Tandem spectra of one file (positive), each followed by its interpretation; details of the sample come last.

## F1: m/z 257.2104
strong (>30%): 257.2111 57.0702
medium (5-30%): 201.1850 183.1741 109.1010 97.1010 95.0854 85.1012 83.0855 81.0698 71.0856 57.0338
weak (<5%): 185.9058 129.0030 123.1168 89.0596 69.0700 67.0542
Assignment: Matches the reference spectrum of MG 12:0: C15H30O4, ion [M+H-H2O]+. Belongs to monoacylglycerol. Retention 14.6 min.
Fragment ions: 257.2111 C15H29O3+ (precursor); 201.1850 C12H25O2+ loss of C3H4O; 183.1741 C12H23O+ loss of C3H6O2; 123.1168 C9H15+ loss of C6H14O3; 109.1010 C8H13+ loss of C7H16O3; 97.1010 C7H13+ loss of C8H16O3; 95.0854 C7H11+ loss of C8H18O3; 85.1012 C6H13+ loss of C9H16O3; 83.0855 C6H11+ loss of C9H18O3; 81.0698 C6H9+ loss of C9H20O3; 71.0856 C5H11+ loss of C10H18O3; 69.0700 C5H9+ loss of C10H20O3; 67.0542 C5H7+ loss of C10H22O3; 57.0702 C4H9+; 57.0338 C3H5O+

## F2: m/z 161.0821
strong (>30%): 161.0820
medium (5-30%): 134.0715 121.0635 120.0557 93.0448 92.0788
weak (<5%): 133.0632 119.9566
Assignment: The ion is C8H9N4+. (p = 1.00). Retention 16.8 min.
Fragment ions: 161.0820 C8H9N4+ (precursor); 134.0715 C7H8N3+ loss of HCN; 133.0632 C7H7N3+•; 121.0635 C6H7N3+•; 120.0557 C6H6N3+ loss of C2H3N; 93.0448 C5H5N2+ loss of C3H4N2

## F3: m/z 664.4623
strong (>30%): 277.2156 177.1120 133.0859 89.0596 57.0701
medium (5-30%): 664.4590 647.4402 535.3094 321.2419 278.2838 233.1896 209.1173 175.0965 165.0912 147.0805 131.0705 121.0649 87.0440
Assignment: Ion C34H66NO11+, likely [M+NH4]+ of C34H62O11; structure open. (p = 0.96). Retention 14.7 min.
Fragment ions: 664.4590 C34H66NO11+ (precursor); 535.3094 C26H47O11+ loss of C8H19N; 321.2419 C20H33O3+; 278.2838 C19H36N+; 277.2156 C18H29O2+; 233.1896 C16H25O+; 209.1173 C12H17O3+; 177.1120 C8H17O4+; 175.0965 C8H15O4+; 165.0912 C10H13O2+; 147.0805 C10H11O+; 133.0859 C6H13O3+; 131.0705 C6H11O3+; 121.0649 C8H9O+; 89.0596 C4H9O2+; 87.0440 C4H7O2+; 57.0701 C4H9+
Candidates for C34H62O11 [M+NH4]+, with the chance of each: Oxtoxynol-10, CC(C)(C)CC(C)(C)c1ccc(OCCOCCOCCOCCOCCOCCOCCOCCOCCOCCO)cc1 0.48; CCCCCCCCc1ccc(OCCOCCOCCOCCOCCOCCOCCOCCOCCOCCO)cc1 0.10; something else 0.42

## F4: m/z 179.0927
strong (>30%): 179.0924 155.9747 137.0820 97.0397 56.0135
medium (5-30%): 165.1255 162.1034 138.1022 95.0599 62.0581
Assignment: The ion is C8H11N4O+. (p = 0.93). Retention 16.0 min.
Fragment ions: 179.0924 C8H11N4O+ (precursor); 137.0820 C6H9N4+ loss of C2H2O; 97.0397 C4H5N2O+ loss of C4H6N2; 95.0599 C5H7N2+ loss of C3H4N2O; 56.0135 C2H2NO+ loss of C6H9N3

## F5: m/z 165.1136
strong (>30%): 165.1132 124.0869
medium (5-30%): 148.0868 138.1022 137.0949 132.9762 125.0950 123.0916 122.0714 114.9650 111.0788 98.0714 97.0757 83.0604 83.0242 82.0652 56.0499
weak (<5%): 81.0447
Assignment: The ion is C8H13N4+. (p = 1.00). Retention 14.6 min.
Fragment ions: 165.1132 C8H13N4+ (precursor); 148.0868 C8H10N3+ loss of NH3; 138.1022 C7H12N3+ loss of HCN; 124.0869 C6H10N3+ loss of C2H3N; 123.0916 C7H11N2+ loss of CH2N2; 122.0714 C6H8N3+ loss of C2H5N; 98.0714 C4H8N3+ loss of C4H5N; 97.0757 C5H9N2+ loss of C3H4N2; 83.0604 C4H7N2+ loss of C4H6N2; 82.0652 C5H8N+ loss of C3H5N3; 81.0447 C4H5N2+ loss of C4H8N2; 56.0499 C3H6N+ loss of C5H7N3

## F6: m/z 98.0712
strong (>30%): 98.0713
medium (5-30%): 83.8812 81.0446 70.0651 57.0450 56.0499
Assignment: The ion is C4H8N3+. (p = 1.00). Retention 16.1 min.
Fragment ions: 98.0713 C4H8N3+ (precursor); 81.0446 C4H5N2+ loss of NH3; 57.0450 C2H5N2+ loss of C2H3N; 56.0499 C3H6N+ loss of CH2N2

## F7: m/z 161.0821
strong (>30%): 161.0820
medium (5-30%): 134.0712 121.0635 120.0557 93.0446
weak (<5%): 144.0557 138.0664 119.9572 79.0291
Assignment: The ion is C8H9N4+. (p = 1.00). Retention 16.2 min.
Fragment ions: 161.0820 C8H9N4+ (precursor); 144.0557 C8H6N3+ loss of NH3; 134.0712 C7H8N3+ loss of HCN; 121.0635 C6H7N3+•; 120.0557 C6H6N3+ loss of C2H3N; 93.0446 C5H5N2+ loss of C3H4N2; 79.0291 C4H3N2+ loss of C4H6N2

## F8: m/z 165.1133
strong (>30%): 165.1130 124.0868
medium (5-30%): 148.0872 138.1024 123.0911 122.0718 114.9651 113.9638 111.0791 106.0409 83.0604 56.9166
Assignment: The ion is C8H13N4+. (p = 1.00). Retention 15.9 min.
Fragment ions: 165.1130 C8H13N4+ (precursor); 148.0872 C8H10N3+ loss of NH3; 138.1024 C7H12N3+ loss of HCN; 124.0868 C6H10N3+ loss of C2H3N; 123.0911 C7H11N2+ loss of CH2N2; 122.0718 C6H8N3+ loss of C2H5N; 106.0409 C5H4N3+ loss of C3H9N; 83.0604 C4H7N2+ loss of C4H6N2

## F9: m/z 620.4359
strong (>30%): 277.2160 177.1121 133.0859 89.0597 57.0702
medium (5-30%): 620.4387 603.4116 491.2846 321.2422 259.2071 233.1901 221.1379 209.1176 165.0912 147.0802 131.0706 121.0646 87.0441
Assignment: Level 3: related to the [M+NH4]+ ion of Nonoxynol-9, CCCCCCCCCc1ccc(OCCOCCOCCOCCOCCOCCOCCOCCOCCO)cc1, with -CH2 (-14.0157 Da). So [M+NH4]+ of C32H58O10. Likely change: one CH2 fewer (demethylated form or lower homolog). The formula is firmer than the structure. Retention 14.7 min.
Fragment ions: 620.4387 C32H62NO10+ (precursor); 603.4116 C32H59O10+ loss of NH3; 491.2846 C24H43O10+ loss of C8H19N; 321.2422 C20H33O3+; 277.2160 C18H29O2+; 233.1901 C16H25O+; 221.1379 C10H21O5+; 209.1176 C12H17O3+; 177.1121 C8H17O4+; 165.0912 C10H13O2+; 147.0802 C10H11O+; 133.0859 C6H13O3+; 131.0706 C6H11O3+; 121.0646 C8H9O+; 89.0597 C4H9O2+; 87.0441 C4H7O2+; 57.0702 C4H9+

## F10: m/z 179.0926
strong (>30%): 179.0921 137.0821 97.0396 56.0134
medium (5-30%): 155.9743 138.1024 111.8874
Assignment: The ion is C8H11N4O+. (p = 0.93). Retention 16.5 min.
Fragment ions: 179.0921 C8H11N4O+ (precursor); 137.0821 C6H9N4+ loss of C2H2O; 97.0396 C4H5N2O+ loss of C4H6N2; 56.0134 C2H2NO+ loss of C6H9N3

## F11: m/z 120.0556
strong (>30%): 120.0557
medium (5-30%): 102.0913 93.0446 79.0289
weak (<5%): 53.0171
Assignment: The ion is C6H6N3+. (p = 1.00). Retention 17.1 min.
Fragment ions: 120.0557 C6H6N3+ (precursor); 93.0446 C5H5N2+ loss of HCN; 79.0289 C4H3N2+ loss of C2H3N

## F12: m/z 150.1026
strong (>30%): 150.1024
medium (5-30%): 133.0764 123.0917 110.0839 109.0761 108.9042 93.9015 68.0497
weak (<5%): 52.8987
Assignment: The ion is C8H12N3+. (p = 1.00). Retention 17.4 min.
Fragment ions: 150.1024 C8H12N3+ (precursor); 133.0764 C8H9N2+ loss of NH3; 123.0917 C7H11N2+ loss of HCN; 109.0761 C6H9N2+ loss of C2H3N; 68.0497 C4H6N+ loss of C4H6N2

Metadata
Sample origin: Homo sapiens
Material: breast milk
Method: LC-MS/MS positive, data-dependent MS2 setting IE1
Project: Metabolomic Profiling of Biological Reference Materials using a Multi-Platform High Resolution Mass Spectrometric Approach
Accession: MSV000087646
